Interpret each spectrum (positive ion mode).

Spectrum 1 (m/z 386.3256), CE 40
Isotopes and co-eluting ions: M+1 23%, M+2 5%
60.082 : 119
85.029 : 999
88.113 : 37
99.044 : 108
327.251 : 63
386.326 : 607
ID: The ion is C22H44NO4+. Class: Fatty Acyls. It comes off at 1.0 min.
Peak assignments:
  386.326 precursor
  99.044 C5H7O2+
  85.029 C4H5O2+
  60.082 C3H10N+

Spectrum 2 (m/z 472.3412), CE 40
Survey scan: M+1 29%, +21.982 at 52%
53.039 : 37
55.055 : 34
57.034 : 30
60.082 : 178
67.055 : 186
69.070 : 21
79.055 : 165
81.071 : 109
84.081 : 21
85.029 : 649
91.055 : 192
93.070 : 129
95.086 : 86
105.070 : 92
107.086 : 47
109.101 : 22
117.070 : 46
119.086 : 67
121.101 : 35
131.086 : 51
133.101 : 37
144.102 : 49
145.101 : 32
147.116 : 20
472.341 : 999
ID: The ion is C29H46NO4+. Class: Fatty Acyls. It comes off at 1.0 min.
Peak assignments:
  472.341 precursor
  145.101 C11H13+
  144.102 C7H14NO2+
  133.101 C10H13+
  131.086 C10H11+
  121.101 C9H13+
  119.086 C9H11+
  117.070 C9H9+
  107.086 C8H11+
  105.070 C8H9+
  95.086 C7H11+
  93.070 C7H9+
  91.055 C7H7+
  85.029 C4H5O2+
  81.071 C6H9+
  79.055 C6H7+
  67.055 C5H7+
  60.082 C3H10N+
  57.034 C3H5O+
  55.055 C4H7+
  53.039 C4H5+

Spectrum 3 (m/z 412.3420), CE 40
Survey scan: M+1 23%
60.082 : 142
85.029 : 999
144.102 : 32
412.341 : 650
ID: Fragments are those of a acylcarnitine. Mass fits CAR 17:1, C24H45NO4, as [M+H]+. Double-bond position and branching are not determined. It comes off at 1.2 min.
Peak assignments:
  412.341 precursor
  85.029 C4H5O2+
  60.082 C3H10N+

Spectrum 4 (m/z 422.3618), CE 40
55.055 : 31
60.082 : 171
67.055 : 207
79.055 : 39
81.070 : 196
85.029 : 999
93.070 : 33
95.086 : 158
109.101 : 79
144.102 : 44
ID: The ion is C26H48NO3+. It comes off at 0.9 min.
Peak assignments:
  144.102 C7H14NO2+
  109.101 C8H13+
  95.086 C7H11+
  85.029 C4H5O2+
  81.070 C6H9+
  67.055 C5H7+
  60.082 C3H10N+
Possible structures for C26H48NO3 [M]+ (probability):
  CCC=CCC=CCC=CCCCCCCCCCOC(CC(=O)O)C[N+](C)(C)C (in silico) 0.14
  none of these 0.86

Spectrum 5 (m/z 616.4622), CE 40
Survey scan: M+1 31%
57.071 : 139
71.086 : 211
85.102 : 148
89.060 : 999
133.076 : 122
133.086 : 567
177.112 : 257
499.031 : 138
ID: C30H66NO11+; most likely C30H62O11 as [M+NH4]+. No structure assigned. It comes off at 0.9 min.
Peak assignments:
  177.112 C8H17O4+
  133.086 C6H13O3+
  89.060 C4H9O2+
  85.102 C6H13+
  71.086 C5H11+
  57.071 C4H9+
Possible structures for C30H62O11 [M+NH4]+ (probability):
  CCCCCCCCCCOCCOCCOCCOCCOCCOCCOCCOCCOCCOCCO 0.46
  none of these 0.54

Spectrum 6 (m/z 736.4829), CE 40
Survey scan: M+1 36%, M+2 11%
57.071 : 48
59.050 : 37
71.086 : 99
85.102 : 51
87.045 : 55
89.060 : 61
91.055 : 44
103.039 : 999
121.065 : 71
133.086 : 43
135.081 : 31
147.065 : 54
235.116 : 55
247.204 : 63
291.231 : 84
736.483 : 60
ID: C37H70NO13+; most likely C37H66O13 as [M+NH4]+. No structure assigned. It comes off at 1.1 min.
Peak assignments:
  736.483 precursor
  147.065 C6H11O4+
  133.086 C6H13O3+
  121.065 C8H9O+
  103.039 C4H7O3+
  91.055 C7H7+
  89.060 C4H9O2+
  87.045 C4H7O2+
  85.102 C6H13+
  71.086 C5H11+
  57.071 C4H9+
Possible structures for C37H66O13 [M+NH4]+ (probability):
  CCCCCCCCCc1ccc(OCCOCCOCCOCCOCCOCCOCCOCCOCCOCCOCC(=O)O)cc1 0.45
  CCC(C)CCC(CC)c1ccc(OCCOCCOCCOCCOCCOCCOCCOCCOCCOCCOCC(=O)O)cc1 0.07
  none of these 0.48

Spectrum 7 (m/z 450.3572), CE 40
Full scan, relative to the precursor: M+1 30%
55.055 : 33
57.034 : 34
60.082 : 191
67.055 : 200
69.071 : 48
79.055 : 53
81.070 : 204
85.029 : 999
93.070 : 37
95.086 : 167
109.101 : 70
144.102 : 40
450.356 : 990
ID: Level 3: CAR 20:3 | C27H47NO4 | [M+H]+. It comes off at 1.2 min.
Peak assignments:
  450.356 precursor
  109.101 C8H13+
  95.086 C7H11+
  85.029 C4H5O2+
  81.070 C6H9+
  79.055 C6H7+
  69.071 C5H9+
  67.055 C5H7+
  60.082 C3H10N+

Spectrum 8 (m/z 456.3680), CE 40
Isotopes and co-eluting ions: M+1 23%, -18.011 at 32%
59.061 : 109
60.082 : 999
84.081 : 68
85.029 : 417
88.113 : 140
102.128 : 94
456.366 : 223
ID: CAR 19:1;O, C26H49NO5, [M+H]+; acylcarnitine by its class-specific fragments. It comes off at 1.2 min.
Peak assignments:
  456.366 precursor
  102.128 C6H16N+
  88.113 C5H14N+
  85.029 C4H5O2+
  84.081 C5H10N+
  60.082 C3H10N+

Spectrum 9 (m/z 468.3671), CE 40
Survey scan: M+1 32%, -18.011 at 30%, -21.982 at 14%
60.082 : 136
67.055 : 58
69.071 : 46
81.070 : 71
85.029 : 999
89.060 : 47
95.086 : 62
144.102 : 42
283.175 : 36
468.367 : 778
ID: CAR 20:2;O, C27H49NO5, [M+H]+; acylcarnitine by its class-specific fragments. It comes off at 1.1 min.
Peak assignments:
  468.367 precursor
  144.102 C7H14NO2+
  95.086 C7H11+
  85.029 C4H5O2+
  81.070 C6H9+
  69.071 C5H9+
  67.055 C5H7+
  60.082 C3H10N+

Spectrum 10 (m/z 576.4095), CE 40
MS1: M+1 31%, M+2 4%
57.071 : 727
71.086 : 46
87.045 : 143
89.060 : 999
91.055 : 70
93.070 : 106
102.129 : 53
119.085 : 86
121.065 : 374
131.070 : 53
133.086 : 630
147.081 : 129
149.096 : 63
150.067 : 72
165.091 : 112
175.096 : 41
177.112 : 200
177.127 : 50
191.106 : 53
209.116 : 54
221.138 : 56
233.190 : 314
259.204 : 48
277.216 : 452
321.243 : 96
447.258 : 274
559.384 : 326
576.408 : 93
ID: The ion is C30H58NO9+. It comes off at 0.9 min.
Peak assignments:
  576.408 precursor
  559.384 C30H55O9+ (NH3 lost)
  447.258 C22H39O9+ (C8H19N lost)
  277.216 C18H29O2+
  233.190 C16H25O+
  221.138 C10H21O5+
  191.106 C12H15O2+
  177.112 C8H17O4+
  175.096 C8H15O4+
  165.091 C10H13O2+
  149.096 C10H13O+
  147.081 C10H11O+
  133.086 C6H13O3+
  131.070 C6H11O3+
  121.065 C8H9O+
  119.085 C9H11+
  93.070 C7H9+
  91.055 C7H7+
  89.060 C4H9O2+
  87.045 C4H7O2+
  71.086 C5H11+
  57.071 C4H9+

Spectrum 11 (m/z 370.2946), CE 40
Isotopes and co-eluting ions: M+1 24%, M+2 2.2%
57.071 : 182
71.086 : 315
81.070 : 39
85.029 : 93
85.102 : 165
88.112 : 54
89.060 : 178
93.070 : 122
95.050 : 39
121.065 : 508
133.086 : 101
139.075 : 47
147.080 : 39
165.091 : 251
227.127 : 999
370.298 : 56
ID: The ion is C21H40NO4+. It comes off at 1.2 min.
Peak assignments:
  370.298 precursor
  227.127 C12H19O4+ (C9H21N lost)
  165.091 C10H13O2+
  139.075 C8H11O2+
  121.065 C8H9O+
  93.070 C7H9+
  85.102 C6H13+
  85.029 C4H5O2+
  71.086 C5H11+
  57.071 C4H9+

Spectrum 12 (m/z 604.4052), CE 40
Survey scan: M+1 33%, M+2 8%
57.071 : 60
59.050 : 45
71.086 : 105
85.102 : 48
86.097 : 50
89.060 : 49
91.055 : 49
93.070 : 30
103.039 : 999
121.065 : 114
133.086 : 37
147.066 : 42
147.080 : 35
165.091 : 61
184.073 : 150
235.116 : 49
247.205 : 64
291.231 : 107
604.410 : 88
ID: The ion is C31H58NO10+. Class: Phenol ethers. It comes off at 1.2 min.
Peak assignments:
  604.410 precursor
  291.231 C19H31O2+
  247.205 C17H27O+
  184.073 C9H12O4+•
  165.091 C10H13O2+
  147.066 C6H11O4+
  121.065 C8H9O+
  103.039 C4H7O3+
  91.055 C7H7+
  89.060 C4H9O2+
  85.102 C6H13+
  71.086 C5H11+
  59.050 C3H7O+
  57.071 C4H9+

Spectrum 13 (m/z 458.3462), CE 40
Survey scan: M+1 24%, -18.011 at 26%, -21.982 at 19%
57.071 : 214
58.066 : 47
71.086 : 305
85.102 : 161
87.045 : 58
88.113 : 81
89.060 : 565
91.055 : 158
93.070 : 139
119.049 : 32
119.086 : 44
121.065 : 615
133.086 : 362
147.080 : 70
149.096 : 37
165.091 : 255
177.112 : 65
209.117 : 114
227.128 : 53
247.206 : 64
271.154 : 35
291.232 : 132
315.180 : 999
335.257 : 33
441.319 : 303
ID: The ion is C25H48NO6+. Class: Benzene and substituted derivatives. It comes off at 1.1 min.
Peak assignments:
  315.180 C16H27O6+ (C9H21N lost)
  247.206 C17H27O+
  227.128 C12H19O4+
  209.117 C12H17O3+
  165.091 C10H13O2+
  147.080 C10H11O+
  121.065 C8H9O+
  119.086 C9H11+
  93.070 C7H9+
  91.055 C7H7+
  87.045 C4H7O2+
  85.102 C6H13+
  71.086 C5H11+
  57.071 C4H9+

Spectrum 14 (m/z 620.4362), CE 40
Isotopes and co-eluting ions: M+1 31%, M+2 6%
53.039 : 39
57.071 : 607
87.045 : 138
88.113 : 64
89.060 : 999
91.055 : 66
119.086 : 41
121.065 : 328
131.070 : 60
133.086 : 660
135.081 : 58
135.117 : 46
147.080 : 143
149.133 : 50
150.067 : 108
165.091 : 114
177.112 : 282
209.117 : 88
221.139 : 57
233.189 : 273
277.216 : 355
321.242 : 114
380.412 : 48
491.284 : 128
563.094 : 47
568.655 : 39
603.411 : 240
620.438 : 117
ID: The ion is C32H62NO10+. It comes off at 0.9 min.
Peak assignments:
  620.438 precursor
  603.411 C32H59O10+ (NH3 lost)
  491.284 C24H43O10+ (C8H19N lost)
  321.242 C20H33O3+
  277.216 C18H29O2+
  221.139 C10H21O5+
  209.117 C12H17O3+
  177.112 C8H17O4+
  165.091 C10H13O2+
  150.067 C9H10O2+•
  149.133 C11H17+
  147.080 C10H11O+
  135.117 C10H15+
  135.081 C9H11O+
  133.086 C6H13O3+
  131.070 C6H11O3+
  121.065 C8H9O+
  119.086 C9H11+
  91.055 C7H7+
  89.060 C4H9O2+
  87.045 C4H7O2+
  57.071 C4H9+

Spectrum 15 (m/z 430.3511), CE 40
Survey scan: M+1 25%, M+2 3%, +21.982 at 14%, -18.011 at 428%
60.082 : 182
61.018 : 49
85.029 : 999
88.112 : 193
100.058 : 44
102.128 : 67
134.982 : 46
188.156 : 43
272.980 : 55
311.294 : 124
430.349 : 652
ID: acylcarnitine; CAR 17:0;O; C24H47NO5; [M+H]+. It comes off at 1.2 min.
Peak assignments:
  102.128 C6H16N+
  88.112 C5H14N+
  85.029 C4H5O2+
  60.082 C3H10N+

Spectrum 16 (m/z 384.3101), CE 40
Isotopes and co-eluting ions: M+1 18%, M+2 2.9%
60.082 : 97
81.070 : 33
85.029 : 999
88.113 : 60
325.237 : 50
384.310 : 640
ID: [M+H]+ of CAR 15:1, C22H41NO4 (rule-based lipid annotation). It comes off at 0.9 min.
Peak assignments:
  384.310 precursor
  325.237 C19H33O4+ (C3H9N lost)
  88.113 C5H14N+
  85.029 C4H5O2+
  60.082 C3H10N+

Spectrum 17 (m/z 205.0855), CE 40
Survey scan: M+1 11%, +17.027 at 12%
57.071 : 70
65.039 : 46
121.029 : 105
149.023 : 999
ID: The ion is C12H13O3+. It comes off at 1.0 min.
Peak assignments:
  149.023 C8H5O3+ (C4H8 lost)
  121.029 C7H5O2+ (C5H8O lost)
  65.039 C5H5+ (C7H8O3 lost)
  57.071 C4H9+ (C8H4O3 lost)

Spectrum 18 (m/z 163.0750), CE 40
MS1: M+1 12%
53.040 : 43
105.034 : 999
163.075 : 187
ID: The ion is C10H11O2+. It comes off at 0.9 min.
Peak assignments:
  163.075 precursor
  105.034 C7H5O+ (C3H6O lost)
  53.040 C4H5+ (C6H6O2 lost)

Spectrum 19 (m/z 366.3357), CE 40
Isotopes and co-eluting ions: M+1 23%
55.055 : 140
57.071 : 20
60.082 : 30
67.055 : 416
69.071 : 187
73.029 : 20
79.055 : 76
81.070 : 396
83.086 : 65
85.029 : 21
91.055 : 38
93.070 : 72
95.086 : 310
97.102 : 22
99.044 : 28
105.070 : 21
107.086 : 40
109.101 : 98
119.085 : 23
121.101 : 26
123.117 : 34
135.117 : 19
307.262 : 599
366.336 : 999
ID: The ion is C23H44NO2+. It comes off at 1.1 min.
Peak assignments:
  366.336 precursor
  307.262 C20H35O2+ (C3H9N lost)
  123.117 C9H15+
  121.101 C9H13+
  109.101 C8H13+
  107.086 C8H11+
  99.044 C5H7O2+
  95.086 C7H11+
  93.070 C7H9+
  91.055 C7H7+
  83.086 C6H11+
  81.070 C6H9+
  79.055 C6H7+
  69.071 C5H9+
  67.055 C5H7+
  60.082 C3H10N+
  55.055 C4H7+

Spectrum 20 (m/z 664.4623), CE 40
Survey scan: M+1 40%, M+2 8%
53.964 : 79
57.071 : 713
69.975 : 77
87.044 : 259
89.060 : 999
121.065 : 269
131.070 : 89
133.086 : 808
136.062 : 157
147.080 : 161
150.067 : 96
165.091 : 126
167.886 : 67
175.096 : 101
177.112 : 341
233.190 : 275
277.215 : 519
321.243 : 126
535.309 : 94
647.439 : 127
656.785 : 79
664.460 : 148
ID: C34H66NO11+; most likely C34H62O11 as [M+NH4]+. No structure assigned. It comes off at 0.9 min.
Peak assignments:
  664.460 precursor
  647.439 C34H63O11+ (NH3 lost)
  321.243 C20H33O3+
  233.190 C16H25O+
  177.112 C8H17O4+
  165.091 C10H13O2+
  147.080 C10H11O+
  133.086 C6H13O3+
  131.070 C6H11O3+
  121.065 C8H9O+
  89.060 C4H9O2+
  87.044 C4H7O2+
  57.071 C4H9+
Possible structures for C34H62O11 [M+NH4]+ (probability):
  Oxtoxynol-10, CC(C)(C)CC(C)(C)c1ccc(OCCOCCOCCOCCOCCOCCOCCOCCOCCOCCO)cc1 0.48
  CCCCCCCCc1ccc(OCCOCCOCCOCCOCCOCCOCCOCCOCCOCCO)cc1 0.10
  none of these 0.42

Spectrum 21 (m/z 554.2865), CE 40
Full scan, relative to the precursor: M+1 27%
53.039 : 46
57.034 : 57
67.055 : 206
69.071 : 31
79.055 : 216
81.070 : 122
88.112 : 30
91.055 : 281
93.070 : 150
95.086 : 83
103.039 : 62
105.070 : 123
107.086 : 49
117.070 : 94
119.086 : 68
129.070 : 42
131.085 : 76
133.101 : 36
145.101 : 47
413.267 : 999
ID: Formula only (level 4): C28H44NO8P, [M+H]+. It comes off at 1.0 min.
Peak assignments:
  145.101 C11H13+
  131.085 C10H11+
  129.070 C10H9+
  119.086 C9H11+
  117.070 C9H9+
  107.086 C8H11+
  105.070 C8H9+
  103.039 C4H7O3+
  95.086 C7H11+
  93.070 C7H9+
  91.055 C7H7+
  81.070 C6H9+
  79.055 C6H7+
  67.055 C5H7+
  57.034 C3H5O+
  53.039 C4H5+

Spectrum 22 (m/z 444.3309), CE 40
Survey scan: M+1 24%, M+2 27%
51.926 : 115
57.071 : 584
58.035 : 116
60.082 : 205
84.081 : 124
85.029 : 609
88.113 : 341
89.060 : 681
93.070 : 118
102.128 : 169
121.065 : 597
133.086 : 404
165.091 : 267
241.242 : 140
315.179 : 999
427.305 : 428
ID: [M+H]+ of CAR 17:1;O2, C24H45NO6 (rule-based lipid annotation). It comes off at 1.0 min.
Peak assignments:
  427.305 C24H43O6+ (NH3 lost)
  165.091 C10H13O2+
  121.065 C8H9O+
  102.128 C6H16N+
  93.070 C7H9+
  88.113 C5H14N+
  85.029 C4H5O2+
  84.081 C5H10N+
  60.082 C3H10N+
  57.071 C4H9+

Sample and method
Source: Mus musculus
Mass spectrometer: Thermo Q Exactive Plus Orbitrap
Sample metadata: method: positive ion mode, reversed phase C18; genotype: Fgf21 floxed control (wild type); time: 2 weeks post-surgery; material: heart; treatment: sham surgery (control); chromatography: Reversed phase; ACQUITY UPLC CSH C18 (100 x 2.1mm,1.7um)
Dataset: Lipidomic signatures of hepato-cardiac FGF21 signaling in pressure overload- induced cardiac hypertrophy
